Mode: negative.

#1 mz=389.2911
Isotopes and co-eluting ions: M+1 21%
59.0135 (9999) = C2H3O2-; 192.9577 (596); 297.1305 (540); 360.6680 (538); 205.8418 (443)
Result: Ion formula C21H41O6-; adduct and structure open. Estimated probability 0.96. Retention 14.6 min. Collision energy 35.

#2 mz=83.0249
68.0013 (9999) = C2N2O-•; 83.0247 (9501) = C3H3N2O- (precursor); 65.9981 (7934) = C3NO- (loss of NH3); 76.0637 (7861)
Result: Ion formula C3H3N2O-; adduct and structure open. Estimated probability 0.93. Retention 14.5 min. Collision energy 35.

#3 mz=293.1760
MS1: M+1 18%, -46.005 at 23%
221.1542 (9999) = C14H21O2- (loss of C3H4O2); 236.1055 (3979) = C13H16O4-•; 220.1468 (3032) = C14H20O2-•; 96.9692 (2145); 68.0465 (1384); 74.9737 (1338)
Result: Ion formula C17H25O4-; adduct and structure open. Estimated probability 1.00. Retention 14.6 min. Collision energy 35.

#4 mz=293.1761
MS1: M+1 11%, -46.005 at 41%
221.1541 (9999) = C14H21O2- (loss of C3H4O2); 236.1049 (8564) = C13H16O4-•; 220.1468 (6308) = C14H20O2-•; 209.0565 (2629)
Result: Ion formula C17H25O4-; adduct and structure open. Estimated probability 1.00. Retention 14.5 min. Collision energy 35.

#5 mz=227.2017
59.0135 (9999) = C2H3O2-; 227.2011 (2942) = C14H27O2- (precursor); 166.9834 (2048); 148.9727 (1101); 164.1938 (496); 108.9029 (478)
Result: Ion C14H27O2-, likely [M-H]- of C14H28O2; structure open. Estimated probability 0.94. Retention 14.6 min. Collision energy 35.
Structure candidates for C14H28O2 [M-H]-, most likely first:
Dodecyl acetate, CCCCCCCCCCCCOC(C)=O 0.11
Myristic acid, CCCCCCCCCCCCCC(=O)O 0.10
something else 0.79

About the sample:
Organism: Vibrio cholerae
Mass spectrometer: Thermo Fusion Orbitrap
Run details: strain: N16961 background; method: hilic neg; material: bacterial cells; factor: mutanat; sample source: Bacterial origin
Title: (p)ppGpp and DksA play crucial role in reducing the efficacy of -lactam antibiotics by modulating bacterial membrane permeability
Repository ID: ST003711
